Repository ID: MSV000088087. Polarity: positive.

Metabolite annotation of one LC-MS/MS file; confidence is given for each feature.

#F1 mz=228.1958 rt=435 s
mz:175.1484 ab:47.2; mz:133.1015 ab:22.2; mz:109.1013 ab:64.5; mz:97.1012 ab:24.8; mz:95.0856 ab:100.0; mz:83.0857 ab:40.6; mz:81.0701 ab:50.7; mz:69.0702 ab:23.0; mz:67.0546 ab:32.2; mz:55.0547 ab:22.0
Ion formula C13H26NO2+; adduct and structure open. Class: Fatty Acyls. Confidence 1.00.
Peak assignments: 55.0547 C4H7+; 67.0546 C5H7+; 69.0702 C5H9+; 81.0701 C6H9+; 83.0857 C6H11+; 95.0856 C7H11+; 97.1012 C7H13+; 109.1013 C8H13+; 133.1015 C10H13+ (C3H13NO2 lost); 175.1484 C13H19+ (2 H2O + NH3 lost)

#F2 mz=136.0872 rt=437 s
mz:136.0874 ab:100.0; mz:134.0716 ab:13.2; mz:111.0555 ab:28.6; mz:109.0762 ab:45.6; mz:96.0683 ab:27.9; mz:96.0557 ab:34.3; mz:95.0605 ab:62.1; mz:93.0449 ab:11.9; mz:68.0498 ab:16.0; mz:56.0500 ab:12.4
Ion formula C7H10N3+; adduct and structure open. Confidence 0.94.
Peak assignments: 56.0500 C3H6N+ (C4H4N2 lost); 68.0498 C4H6N+ (C3H4N2 lost); 93.0449 C5H5N2+ (C2H5N lost); 95.0605 C5H7N2+ (C2H3N lost); 96.0557 C4H6N3+ (C3H4 lost); 109.0762 C6H9N2+ (HCN lost); 136.0874 C7H10N3+ precursor

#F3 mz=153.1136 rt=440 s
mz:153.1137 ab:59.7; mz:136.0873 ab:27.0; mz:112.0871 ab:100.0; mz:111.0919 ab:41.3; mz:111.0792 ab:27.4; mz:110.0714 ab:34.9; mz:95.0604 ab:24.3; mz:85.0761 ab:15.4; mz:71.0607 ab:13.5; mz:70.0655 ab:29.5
Ion formula C7H13N4+; adduct and structure open. Confidence 1.00.
Peak assignments: 70.0655 C4H8N+ (C3H5N3 lost); 71.0607 C3H7N2+ (C4H6N2 lost); 85.0761 C4H9N2+ (C3H4N2 lost); 95.0604 C5H7N2+ (C2H6N2 lost); 110.0714 C5H8N3+ (C2H5N lost); 111.0919 C6H11N2+ (CH2N2 lost); 112.0871 C5H10N3+ (C2H3N lost); 136.0873 C7H10N3+ (NH3 lost); 153.1137 C7H13N4+ precursor

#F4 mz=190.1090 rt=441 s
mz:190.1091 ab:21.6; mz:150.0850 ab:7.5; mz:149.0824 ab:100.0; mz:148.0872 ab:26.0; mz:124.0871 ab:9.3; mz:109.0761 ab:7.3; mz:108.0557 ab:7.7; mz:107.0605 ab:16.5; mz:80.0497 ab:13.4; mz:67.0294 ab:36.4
Ion formula C9H12N5+; adduct and structure open. Confidence 0.99.
Peak assignments: 67.0294 C3H3N2+; 80.0497 C5H6N+; 107.0605 C6H7N2+ (C3H5N3 lost); 108.0557 C5H6N3+ (C4H6N2 lost); 109.0761 C6H9N2+ (C3H3N3 lost); 124.0871 C6H10N3+ (C3H2N2 lost); 148.0872 C8H10N3+ (CH2N2 lost); 149.0824 C7H9N4+ (C2H3N lost); 190.1091 C9H12N5+ precursor

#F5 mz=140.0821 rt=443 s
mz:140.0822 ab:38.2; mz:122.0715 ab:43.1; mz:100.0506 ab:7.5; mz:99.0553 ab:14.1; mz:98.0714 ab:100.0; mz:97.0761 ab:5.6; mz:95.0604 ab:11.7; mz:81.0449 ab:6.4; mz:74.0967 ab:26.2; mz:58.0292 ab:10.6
Ion formula C6H10N3O+; adduct and structure open. Confidence 0.97.
Peak assignments: 58.0292 C2H4NO+ (C4H6N2 lost); 81.0449 C4H5N2+ (C2H5NO lost); 95.0604 C5H7N2+ (CH3NO lost); 97.0761 C5H9N2+ (HNCO lost); 98.0714 C4H8N3+ (C2H2O lost); 99.0553 C4H7N2O+ (C2H3N lost); 100.0506 C3H6N3O+ (C3H4 lost); 122.0715 C6H8N3+ (H2O lost); 140.0822 C6H10N3O+ precursor

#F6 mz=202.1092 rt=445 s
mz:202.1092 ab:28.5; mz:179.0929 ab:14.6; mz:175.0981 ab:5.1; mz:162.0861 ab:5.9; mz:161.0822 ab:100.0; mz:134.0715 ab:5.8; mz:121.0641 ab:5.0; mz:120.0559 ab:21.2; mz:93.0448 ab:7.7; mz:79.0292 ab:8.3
Ion formula C10H12N5+; adduct and structure open. Confidence 0.99.
Peak assignments: 79.0292 C4H3N2+; 93.0448 C5H5N2+; 120.0559 C6H6N3+ (C4H6N2 lost); 134.0715 C7H8N3+ (C3H4N2 lost); 161.0822 C8H9N4+ (C2H3N lost); 175.0981 C9H11N4+ (HCN lost); 202.1092 C10H12N5+ precursor

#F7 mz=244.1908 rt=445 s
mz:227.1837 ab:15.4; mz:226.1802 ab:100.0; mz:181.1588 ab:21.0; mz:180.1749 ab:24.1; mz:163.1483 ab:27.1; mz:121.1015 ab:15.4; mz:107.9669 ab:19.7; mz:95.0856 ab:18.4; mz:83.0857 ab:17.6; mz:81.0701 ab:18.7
Ion C13H26NO3+, likely [M+H]+ of C13H25NO3; structure open. Class: Fatty Acyls. Confidence 0.95.
Peak assignments: 81.0701 C6H9+; 83.0857 C6H11+; 95.0856 C7H11+; 121.1015 C9H13+; 163.1483 C12H19+ (CH7NO3 lost); 180.1749 C12H22N+ (CH2O2 + H2O lost); 181.1588 C12H21O+ (CH5NO2 lost); 226.1802 C13H24NO2+ (H2O lost)
Chance of each structure for C13H25NO3 [M+H]+: 13-amino-13-oxotridecanoic acid, NC(=O)CCCCCCCCCCCC(=O)O (in silico): 0.21; something else: 0.79

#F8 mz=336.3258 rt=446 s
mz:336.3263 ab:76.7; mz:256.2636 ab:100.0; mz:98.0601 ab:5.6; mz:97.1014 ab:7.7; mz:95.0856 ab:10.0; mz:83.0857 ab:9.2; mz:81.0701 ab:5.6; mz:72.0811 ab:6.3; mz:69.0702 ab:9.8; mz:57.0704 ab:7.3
Best ion formula, uncertain: C22H42NO+. Confidence 0.70.
Peak assignments: 57.0704 C4H9+; 69.0702 C5H9+; 72.0811 C4H10N+; 81.0701 C6H9+; 83.0857 C6H11+; 95.0856 C7H11+; 97.1014 C7H13+; 98.0601 C5H8NO+; 256.2636 C16H34NO+ (C6H8 lost); 336.3263 C22H42NO+ precursor

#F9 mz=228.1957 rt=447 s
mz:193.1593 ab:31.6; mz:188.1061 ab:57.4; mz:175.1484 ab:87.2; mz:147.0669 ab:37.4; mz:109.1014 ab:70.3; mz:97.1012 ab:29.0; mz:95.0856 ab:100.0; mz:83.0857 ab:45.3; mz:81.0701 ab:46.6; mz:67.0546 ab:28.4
Ion formula C13H26NO2+; adduct and structure open. Class: Fatty Acyls. Confidence 1.00.
Peak assignments: 67.0546 C5H7+; 81.0701 C6H9+; 83.0857 C6H11+; 95.0856 C7H11+; 97.1012 C7H13+; 109.1014 C8H13+; 175.1484 C13H19+ (2 H2O + NH3 lost); 193.1593 C13H21O+ (H2O + NH3 lost)

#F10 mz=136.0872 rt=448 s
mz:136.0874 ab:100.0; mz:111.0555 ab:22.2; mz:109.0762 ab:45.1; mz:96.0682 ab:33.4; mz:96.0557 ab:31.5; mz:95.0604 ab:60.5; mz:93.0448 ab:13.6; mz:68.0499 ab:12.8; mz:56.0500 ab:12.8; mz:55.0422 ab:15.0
Ion formula C7H10N3+; adduct and structure open. Confidence 0.94.
Peak assignments: 56.0500 C3H6N+ (C4H4N2 lost); 68.0499 C4H6N+ (C3H4N2 lost); 93.0448 C5H5N2+ (C2H5N lost); 95.0604 C5H7N2+ (C2H3N lost); 96.0557 C4H6N3+ (C3H4 lost); 109.0762 C6H9N2+ (HCN lost); 136.0874 C7H10N3+ precursor

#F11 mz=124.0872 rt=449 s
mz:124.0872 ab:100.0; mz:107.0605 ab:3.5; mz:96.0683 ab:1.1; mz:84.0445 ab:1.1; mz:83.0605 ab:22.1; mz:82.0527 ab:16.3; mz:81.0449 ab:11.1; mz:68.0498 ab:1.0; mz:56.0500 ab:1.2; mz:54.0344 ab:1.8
Ion formula C6H10N3+; adduct and structure open. Confidence 1.00.
Peak assignments: 54.0344 C3H4N+ (C3H6N2 lost); 56.0500 C3H6N+ (C3H4N2 lost); 68.0498 C4H6N+ (C2H4N2 lost); 81.0449 C4H5N2+ (C2H5N lost); 83.0605 C4H7N2+ (C2H3N lost); 107.0605 C6H7N2+ (NH3 lost); 124.0872 C6H10N3+ precursor

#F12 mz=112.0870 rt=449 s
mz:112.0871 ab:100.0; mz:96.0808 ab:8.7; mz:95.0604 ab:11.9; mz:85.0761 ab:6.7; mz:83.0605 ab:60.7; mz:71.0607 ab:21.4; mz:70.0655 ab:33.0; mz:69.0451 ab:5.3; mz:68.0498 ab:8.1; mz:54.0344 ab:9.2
Ion formula C5H10N3+; adduct and structure open. Confidence 1.00.
Peak assignments: 54.0344 C3H4N+ (C2H6N2 lost); 68.0498 C4H6N+ (CH4N2 lost); 69.0451 C3H5N2+ (C2H5N lost); 70.0655 C4H8N+ (CH2N2 lost); 71.0607 C3H7N2+ (C2H3N lost); 83.0605 C4H7N2+ (CH3N lost); 85.0761 C4H9N2+ (HCN lost); 95.0604 C5H7N2+ (NH3 lost); 112.0871 C5H10N3+ precursor

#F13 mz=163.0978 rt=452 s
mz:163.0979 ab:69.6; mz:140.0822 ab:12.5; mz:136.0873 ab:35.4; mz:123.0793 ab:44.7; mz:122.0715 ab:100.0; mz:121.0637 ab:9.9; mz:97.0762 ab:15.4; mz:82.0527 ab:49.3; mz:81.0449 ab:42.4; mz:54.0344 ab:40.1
Ion formula C8H11N4+; adduct and structure open. Confidence 1.00.
Peak assignments: 54.0344 C3H4N+; 81.0449 C4H5N2+ (C4H6N2 lost); 97.0762 C5H9N2+ (C3H2N2 lost); 122.0715 C6H8N3+ (C2H3N lost); 123.0793 C6H9N3+•; 136.0873 C7H10N3+ (HCN lost); 163.0979 C8H11N4+ precursor

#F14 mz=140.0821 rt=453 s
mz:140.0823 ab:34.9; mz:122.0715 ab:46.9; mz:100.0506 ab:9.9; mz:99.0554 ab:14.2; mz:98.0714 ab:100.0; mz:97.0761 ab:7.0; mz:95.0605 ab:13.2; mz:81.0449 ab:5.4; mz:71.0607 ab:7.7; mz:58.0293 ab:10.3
Ion C6H10N3O+, likely [M+H]+ of C6H9N3O; structure open. Confidence 0.85.
Peak assignments: 58.0293 C2H4NO+ (C4H6N2 lost); 71.0607 C3H7N2+ (C3H3NO lost); 81.0449 C4H5N2+ (C2H5NO lost); 95.0605 C5H7N2+ (CH3NO lost); 97.0761 C5H9N2+ (HNCO lost); 98.0714 C4H8N3+ (C2H2O lost); 99.0554 C4H7N2O+ (C2H3N lost); 100.0506 C3H6N3O+ (C3H4 lost); 122.0715 C6H8N3+ (H2O lost); 140.0823 C6H10N3O+ precursor

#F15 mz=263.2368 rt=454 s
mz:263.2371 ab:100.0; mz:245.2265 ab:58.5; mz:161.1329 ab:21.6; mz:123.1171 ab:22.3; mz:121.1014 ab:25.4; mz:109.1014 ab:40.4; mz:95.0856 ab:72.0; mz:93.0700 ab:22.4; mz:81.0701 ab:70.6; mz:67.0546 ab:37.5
Ion formula C18H31O+; adduct and structure open. Class: Fatty Acyls. Confidence 1.00.
Peak assignments: 67.0546 C5H7+; 81.0701 C6H9+; 93.0700 C7H9+; 95.0856 C7H11+; 109.1014 C8H13+; 121.1014 C9H13+; 123.1171 C9H15+; 161.1329 C12H17+; 245.2265 C18H29+ (H2O lost); 263.2371 C18H31O+ precursor

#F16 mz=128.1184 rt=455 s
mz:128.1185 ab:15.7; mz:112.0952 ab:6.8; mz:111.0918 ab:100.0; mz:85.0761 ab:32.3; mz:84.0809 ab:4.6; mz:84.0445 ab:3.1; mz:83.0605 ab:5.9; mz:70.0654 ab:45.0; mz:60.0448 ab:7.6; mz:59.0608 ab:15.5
Ion formula C6H14N3+; adduct and structure open. Confidence 1.00.
Peak assignments: 59.0608 C2H7N2+ (C4H7N lost); 70.0654 C4H8N+ (C2H6N2 lost); 83.0605 C4H7N2+ (C2H7N lost); 84.0809 C5H10N+ (CH4N2 lost); 85.0761 C4H9N2+ (C2H5N lost); 111.0918 C6H11N2+ (NH3 lost); 128.1185 C6H14N3+ precursor
Chance of each structure for C6H13N3 [M+H]+: 2-(2-methyl-4,5-dihydroimidazol-1-yl)ethanamine, CC1=NCCN1CCN: 0.10; something else: 0.90

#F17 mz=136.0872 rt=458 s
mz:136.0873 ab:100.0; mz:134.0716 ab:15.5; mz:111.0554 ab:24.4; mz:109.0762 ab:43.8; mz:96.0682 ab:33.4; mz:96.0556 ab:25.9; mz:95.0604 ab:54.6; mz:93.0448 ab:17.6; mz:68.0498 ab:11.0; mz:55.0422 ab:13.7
Ion formula C7H10N3+; adduct and structure open. Confidence 0.94.
Peak assignments: 68.0498 C4H6N+ (C3H4N2 lost); 93.0448 C5H5N2+ (C2H5N lost); 95.0604 C5H7N2+ (C2H3N lost); 96.0556 C4H6N3+ (C3H4 lost); 109.0762 C6H9N2+ (HCN lost); 136.0873 C7H10N3+ precursor

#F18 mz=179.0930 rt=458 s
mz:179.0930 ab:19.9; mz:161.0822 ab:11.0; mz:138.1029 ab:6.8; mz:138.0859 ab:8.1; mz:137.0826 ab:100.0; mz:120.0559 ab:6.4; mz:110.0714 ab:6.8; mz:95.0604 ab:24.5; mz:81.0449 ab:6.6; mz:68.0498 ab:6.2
Ion formula C8H11N4O+; adduct and structure open. Confidence 0.96.
Peak assignments: 68.0498 C4H6N+; 81.0449 C4H5N2+ (C4H6N2O lost); 95.0604 C5H7N2+ (C3H4N2O lost); 110.0714 C5H8N3+ (C3H3NO lost); 120.0559 C6H6N3+ (C2H5NO lost); 137.0826 C6H9N4+ (C2H2O lost); 161.0822 C8H9N4+ (H2O lost); 179.0930 C8H11N4O+ precursor

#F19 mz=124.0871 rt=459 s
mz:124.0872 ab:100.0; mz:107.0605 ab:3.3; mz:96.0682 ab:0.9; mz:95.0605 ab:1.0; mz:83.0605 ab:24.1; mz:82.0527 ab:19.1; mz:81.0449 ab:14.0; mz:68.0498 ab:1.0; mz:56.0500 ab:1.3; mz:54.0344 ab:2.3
Ion formula C6H10N3+; adduct and structure open. Confidence 1.00.
Peak assignments: 54.0344 C3H4N+ (C3H6N2 lost); 56.0500 C3H6N+ (C3H4N2 lost); 68.0498 C4H6N+ (C2H4N2 lost); 81.0449 C4H5N2+ (C2H5N lost); 83.0605 C4H7N2+ (C2H3N lost); 95.0605 C5H7N2+ (CH3N lost); 107.0605 C6H7N2+ (NH3 lost); 124.0872 C6H10N3+ precursor

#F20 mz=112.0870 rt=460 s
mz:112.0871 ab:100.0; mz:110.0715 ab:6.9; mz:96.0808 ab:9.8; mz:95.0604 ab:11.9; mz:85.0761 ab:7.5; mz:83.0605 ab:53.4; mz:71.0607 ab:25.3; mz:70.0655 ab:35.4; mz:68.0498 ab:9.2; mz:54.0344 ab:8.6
Ion formula C5H10N3+; adduct and structure open. Confidence 1.00.
Peak assignments: 54.0344 C3H4N+ (C2H6N2 lost); 68.0498 C4H6N+ (CH4N2 lost); 70.0655 C4H8N+ (CH2N2 lost); 71.0607 C3H7N2+ (C2H3N lost); 83.0605 C4H7N2+ (CH3N lost); 85.0761 C4H9N2+ (HCN lost); 95.0604 C5H7N2+ (NH3 lost); 112.0871 C5H10N3+ precursor

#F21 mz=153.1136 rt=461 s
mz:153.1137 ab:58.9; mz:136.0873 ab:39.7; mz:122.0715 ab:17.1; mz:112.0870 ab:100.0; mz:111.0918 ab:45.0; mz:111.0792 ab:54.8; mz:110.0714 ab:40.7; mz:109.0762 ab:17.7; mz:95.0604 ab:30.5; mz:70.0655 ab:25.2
Ion formula C7H13N4+; adduct and structure open. Confidence 0.98.
Peak assignments: 70.0655 C4H8N+ (C3H5N3 lost); 95.0604 C5H7N2+ (C2H6N2 lost); 109.0762 C6H9N2+ (CH4N2 lost); 110.0714 C5H8N3+ (C2H5N lost); 111.0918 C6H11N2+ (CH2N2 lost); 112.0870 C5H10N3+ (C2H3N lost); 122.0715 C6H8N3+ (CH5N lost); 136.0873 C7H10N3+ (NH3 lost); 153.1137 C7H13N4+ precursor

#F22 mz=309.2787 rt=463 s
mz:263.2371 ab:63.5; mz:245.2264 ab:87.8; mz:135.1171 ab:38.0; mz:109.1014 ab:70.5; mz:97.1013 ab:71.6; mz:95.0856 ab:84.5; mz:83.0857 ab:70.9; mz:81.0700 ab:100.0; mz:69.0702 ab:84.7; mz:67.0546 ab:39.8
Ion C20H37O2+, likely [M+H]+ of C20H36O2; structure open. Class: Fatty Acyls. Confidence 0.70.
Peak assignments: 67.0546 C5H7+; 69.0702 C5H9+; 81.0700 C6H9+; 83.0857 C6H11+; 95.0856 C7H11+; 97.1013 C7H13+; 109.1014 C8H13+; 135.1171 C10H15+; 245.2264 C18H29+ (C2H8O2 lost); 263.2371 C18H31O+ (C2H6O lost)

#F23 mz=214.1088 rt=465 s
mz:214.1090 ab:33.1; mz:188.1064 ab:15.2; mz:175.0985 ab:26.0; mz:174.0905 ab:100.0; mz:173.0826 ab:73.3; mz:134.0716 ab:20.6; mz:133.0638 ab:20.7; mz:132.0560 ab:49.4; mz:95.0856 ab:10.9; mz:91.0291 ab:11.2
Ion formula C11H12N5+; adduct and structure open. Confidence 0.96.
Peak assignments: 91.0291 C5H3N2+; 132.0560 C7H6N3+ (C4H6N2 lost); 133.0638 C7H7N3+•; 134.0716 C7H8N3+ (C4H4N2 lost); 173.0826 C9H9N4+ (C2H3N lost); 174.0905 C9H10N4+•; 175.0985 C9H11N4+ (C2HN lost); 188.1064 C10H12N4+•; 214.1090 C11H12N5+ precursor

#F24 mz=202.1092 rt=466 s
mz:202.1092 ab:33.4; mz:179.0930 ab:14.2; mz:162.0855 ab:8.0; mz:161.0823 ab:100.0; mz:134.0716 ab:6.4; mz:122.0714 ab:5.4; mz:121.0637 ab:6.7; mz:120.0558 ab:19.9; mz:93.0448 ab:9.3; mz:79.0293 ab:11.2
Ion formula C10H12N5+; adduct and structure open. Confidence 0.99.
Peak assignments: 79.0293 C4H3N2+; 93.0448 C5H5N2+; 120.0558 C6H6N3+ (C4H6N2 lost); 122.0714 C6H8N3+ (C4H4N2 lost); 134.0716 C7H8N3+ (C3H4N2 lost); 161.0823 C8H9N4+ (C2H3N lost); 202.1092 C10H12N5+ precursor

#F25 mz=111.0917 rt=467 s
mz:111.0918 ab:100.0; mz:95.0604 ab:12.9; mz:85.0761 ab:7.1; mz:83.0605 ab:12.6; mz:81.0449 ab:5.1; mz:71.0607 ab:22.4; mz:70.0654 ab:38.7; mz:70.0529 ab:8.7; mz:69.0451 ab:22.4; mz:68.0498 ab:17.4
Ion formula C6H11N2+; adduct and structure open. Confidence 1.00.
Peak assignments: 68.0498 C4H6N+ (C2H5N lost); 69.0451 C3H5N2+ (C3H6 lost); 70.0654 C4H8N+ (C2H3N lost); 71.0607 C3H7N2+ (C3H4 lost); 81.0449 C4H5N2+ (C2H6 lost); 83.0605 C4H7N2+ (C2H4 lost); 85.0761 C4H9N2+ (C2H2 lost); 95.0604 C5H7N2+ (CH4 lost); 111.0918 C6H11N2+ precursor

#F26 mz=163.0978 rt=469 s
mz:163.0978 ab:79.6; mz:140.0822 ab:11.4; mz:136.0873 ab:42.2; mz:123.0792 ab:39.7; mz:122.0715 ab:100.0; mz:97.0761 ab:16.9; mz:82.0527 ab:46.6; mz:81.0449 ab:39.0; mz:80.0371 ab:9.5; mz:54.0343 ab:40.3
Ion formula C8H11N4+; adduct and structure open. Confidence 1.00.
Peak assignments: 54.0343 C3H4N+; 81.0449 C4H5N2+ (C4H6N2 lost); 97.0761 C5H9N2+ (C3H2N2 lost); 122.0715 C6H8N3+ (C2H3N lost); 123.0792 C6H9N3+•; 136.0873 C7H10N3+ (HCN lost); 163.0978 C8H11N4+ precursor

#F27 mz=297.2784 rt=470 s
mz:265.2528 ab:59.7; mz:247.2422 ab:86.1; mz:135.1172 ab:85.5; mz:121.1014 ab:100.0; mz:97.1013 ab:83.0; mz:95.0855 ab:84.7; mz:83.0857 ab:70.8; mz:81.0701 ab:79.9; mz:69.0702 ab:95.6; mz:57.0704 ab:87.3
Ion formula C19H37O2+; adduct and structure open. Class: Fatty Acyls. Confidence 1.00.
Peak assignments: 57.0704 C4H9+; 69.0702 C5H9+; 81.0701 C6H9+; 83.0857 C6H11+; 95.0855 C7H11+; 97.1013 C7H13+; 121.1014 C9H13+; 135.1172 C10H15+; 247.2422 C18H31+ (CH6O2 lost); 265.2528 C18H33O+ (CH4O lost)

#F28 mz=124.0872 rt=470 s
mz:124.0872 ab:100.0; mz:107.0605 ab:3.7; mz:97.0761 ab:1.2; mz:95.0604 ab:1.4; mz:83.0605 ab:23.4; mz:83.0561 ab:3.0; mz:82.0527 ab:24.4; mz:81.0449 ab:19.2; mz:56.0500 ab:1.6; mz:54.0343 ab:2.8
Ion formula C6H10N3+; adduct and structure open. Confidence 1.00.
Peak assignments: 54.0343 C3H4N+ (C3H6N2 lost); 56.0500 C3H6N+ (C3H4N2 lost); 81.0449 C4H5N2+ (C2H5N lost); 83.0605 C4H7N2+ (C2H3N lost); 95.0604 C5H7N2+ (CH3N lost); 97.0761 C5H9N2+ (HCN lost); 107.0605 C6H7N2+ (NH3 lost); 124.0872 C6H10N3+ precursor

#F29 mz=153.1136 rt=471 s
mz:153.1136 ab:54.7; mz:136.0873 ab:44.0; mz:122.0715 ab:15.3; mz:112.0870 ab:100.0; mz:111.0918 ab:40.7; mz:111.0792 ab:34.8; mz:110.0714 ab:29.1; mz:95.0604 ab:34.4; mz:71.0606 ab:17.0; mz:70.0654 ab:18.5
Ion formula C7H13N4+; adduct and structure open. Confidence 1.00.
Peak assignments: 70.0654 C4H8N+ (C3H5N3 lost); 71.0606 C3H7N2+ (C4H6N2 lost); 95.0604 C5H7N2+ (C2H6N2 lost); 110.0714 C5H8N3+ (C2H5N lost); 111.0918 C6H11N2+ (CH2N2 lost); 112.0870 C5H10N3+ (C2H3N lost); 122.0715 C6H8N3+ (CH5N lost); 136.0873 C7H10N3+ (NH3 lost); 153.1136 C7H13N4+ precursor

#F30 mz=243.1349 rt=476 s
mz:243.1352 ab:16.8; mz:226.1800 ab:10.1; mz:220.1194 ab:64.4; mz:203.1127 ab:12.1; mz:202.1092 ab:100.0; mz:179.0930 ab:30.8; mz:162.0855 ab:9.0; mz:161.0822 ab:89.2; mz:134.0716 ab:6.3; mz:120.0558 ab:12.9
Ion formula C12H15N6+; adduct and structure open. This ion alone may not settle the call. Confidence 0.97.
Peak assignments: 120.0558 C6H6N3+; 134.0716 C7H8N3+; 161.0822 C8H9N4+ (C4H6N2 lost); 202.1092 C10H12N5+ (C2H3N lost); 243.1352 C12H15N6+ precursor

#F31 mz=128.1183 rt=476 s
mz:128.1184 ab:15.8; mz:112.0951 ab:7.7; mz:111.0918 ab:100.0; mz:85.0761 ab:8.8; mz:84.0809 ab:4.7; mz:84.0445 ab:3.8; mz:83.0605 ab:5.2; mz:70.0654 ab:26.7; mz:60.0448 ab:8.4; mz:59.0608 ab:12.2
Ion formula C6H14N3+; adduct and structure open. Confidence 1.00.
Peak assignments: 59.0608 C2H7N2+ (C4H7N lost); 70.0654 C4H8N+ (C2H6N2 lost); 83.0605 C4H7N2+ (C2H7N lost); 84.0809 C5H10N+ (CH4N2 lost); 85.0761 C4H9N2+ (C2H5N lost); 111.0918 C6H11N2+ (NH3 lost); 128.1184 C6H14N3+ precursor
Chance of each structure for C6H13N3 [M+H]+: 2-(2-methyl-4,5-dihydroimidazol-1-yl)ethanamine, CC1=NCCN1CCN: 0.10; something else: 0.90

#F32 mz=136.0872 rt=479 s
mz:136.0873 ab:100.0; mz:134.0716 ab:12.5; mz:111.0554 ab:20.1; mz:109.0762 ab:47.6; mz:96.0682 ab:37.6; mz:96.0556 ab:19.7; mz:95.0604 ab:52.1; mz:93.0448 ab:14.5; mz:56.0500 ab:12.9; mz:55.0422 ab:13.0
Ion formula C7H10N3+; adduct and structure open. Confidence 0.94.
Peak assignments: 56.0500 C3H6N+ (C4H4N2 lost); 93.0448 C5H5N2+ (C2H5N lost); 95.0604 C5H7N2+ (C2H3N lost); 96.0556 C4H6N3+ (C3H4 lost); 109.0762 C6H9N2+ (HCN lost); 136.0873 C7H10N3+ precursor

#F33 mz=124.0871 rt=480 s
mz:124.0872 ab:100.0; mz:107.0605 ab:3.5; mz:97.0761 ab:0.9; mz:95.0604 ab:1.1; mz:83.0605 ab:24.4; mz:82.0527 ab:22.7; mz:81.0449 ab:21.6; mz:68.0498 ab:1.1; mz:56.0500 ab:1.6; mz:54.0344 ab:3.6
Ion formula C6H10N3+; adduct and structure open. Confidence 1.00.
Peak assignments: 54.0344 C3H4N+ (C3H6N2 lost); 56.0500 C3H6N+ (C3H4N2 lost); 68.0498 C4H6N+ (C2H4N2 lost); 81.0449 C4H5N2+ (C2H5N lost); 83.0605 C4H7N2+ (C2H3N lost); 95.0604 C5H7N2+ (CH3N lost); 107.0605 C6H7N2+ (NH3 lost); 124.0872 C6H10N3+ precursor

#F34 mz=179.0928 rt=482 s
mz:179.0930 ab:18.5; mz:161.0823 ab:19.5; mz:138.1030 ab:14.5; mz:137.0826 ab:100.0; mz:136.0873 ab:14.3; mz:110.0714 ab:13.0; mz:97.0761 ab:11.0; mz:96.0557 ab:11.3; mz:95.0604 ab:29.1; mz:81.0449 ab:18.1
Ion formula C8H11N4O+; adduct and structure open. Confidence 0.96.
Peak assignments: 81.0449 C4H5N2+ (C4H6N2O lost); 95.0604 C5H7N2+ (C3H4N2O lost); 96.0557 C4H6N3+ (C4H5NO lost); 97.0761 C5H9N2+ (C3H2N2O lost); 110.0714 C5H8N3+ (C3H3NO lost); 136.0873 C7H10N3+ (HNCO lost); 137.0826 C6H9N4+ (C2H2O lost); 161.0823 C8H9N4+ (H2O lost); 179.0930 C8H11N4O+ precursor

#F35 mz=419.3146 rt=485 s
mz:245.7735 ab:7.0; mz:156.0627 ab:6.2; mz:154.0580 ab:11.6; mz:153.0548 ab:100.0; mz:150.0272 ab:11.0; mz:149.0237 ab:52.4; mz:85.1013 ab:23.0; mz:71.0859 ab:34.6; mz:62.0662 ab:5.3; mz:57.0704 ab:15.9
Ion C26H43O4+, likely [M+H]+ of C26H42O4; structure open. Class: Benzene and substituted derivatives. Confidence 0.96.
Peak assignments: 57.0704 C4H9+; 71.0859 C5H11+; 85.1013 C6H13+; 149.0237 C8H5O3+; 153.0548 C8H9O3+
Chance of each structure for C26H42O4 [M+H]+: Diisononyl phthalate, CC(C)CCCCCCOC(=O)c1ccccc1C(=O)OCCCCCCC(C)C: 0.17; Dinonyl phthalate, CCCCCCCCCOC(=O)c1ccccc1C(=O)OCCCCCCCCC: 0.04; Octyl decyl phthalate, CCCCCCCCCCOC(=O)c1ccccc1C(=O)OCCCCCCCC: 0.04; something else: 0.75

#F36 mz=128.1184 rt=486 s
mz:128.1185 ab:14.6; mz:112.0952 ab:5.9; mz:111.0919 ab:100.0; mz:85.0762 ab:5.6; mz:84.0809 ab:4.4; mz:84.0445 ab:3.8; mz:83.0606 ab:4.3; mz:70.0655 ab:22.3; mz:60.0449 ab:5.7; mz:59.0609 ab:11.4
Ion formula C6H14N3+; adduct and structure open. Confidence 1.00.
Peak assignments: 59.0609 C2H7N2+ (C4H7N lost); 70.0655 C4H8N+ (C2H6N2 lost); 83.0606 C4H7N2+ (C2H7N lost); 84.0809 C5H10N+ (CH4N2 lost); 85.0762 C4H9N2+ (C2H5N lost); 111.0919 C6H11N2+ (NH3 lost); 128.1185 C6H14N3+ precursor
Chance of each structure for C6H13N3 [M+H]+: 2-(2-methyl-4,5-dihydroimidazol-1-yl)ethanamine, CC1=NCCN1CCN: 0.10; something else: 0.90

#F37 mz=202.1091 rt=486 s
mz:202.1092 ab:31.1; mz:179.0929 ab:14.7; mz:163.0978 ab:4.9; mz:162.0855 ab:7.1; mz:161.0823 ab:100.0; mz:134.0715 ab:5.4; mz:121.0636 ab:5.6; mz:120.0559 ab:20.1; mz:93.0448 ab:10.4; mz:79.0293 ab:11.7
Ion formula C10H12N5+; adduct and structure open. Confidence 0.99.
Peak assignments: 79.0293 C4H3N2+; 93.0448 C5H5N2+; 120.0559 C6H6N3+ (C4H6N2 lost); 134.0715 C7H8N3+ (C3H4N2 lost); 161.0823 C8H9N4+ (C2H3N lost); 163.0978 C8H11N4+ (C2HN lost); 202.1092 C10H12N5+ precursor

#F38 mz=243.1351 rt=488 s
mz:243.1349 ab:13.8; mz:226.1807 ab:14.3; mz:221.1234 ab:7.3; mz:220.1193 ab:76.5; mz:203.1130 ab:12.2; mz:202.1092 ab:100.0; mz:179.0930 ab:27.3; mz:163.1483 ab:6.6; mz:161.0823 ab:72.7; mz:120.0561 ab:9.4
Ion formula C12H15N6+; adduct and structure open. This ion alone may not settle the call. Confidence 0.97.
Peak assignments: 120.0561 C6H6N3+; 161.0823 C8H9N4+ (C4H6N2 lost); 202.1092 C10H12N5+ (C2H3N lost); 243.1349 C12H15N6+ precursor
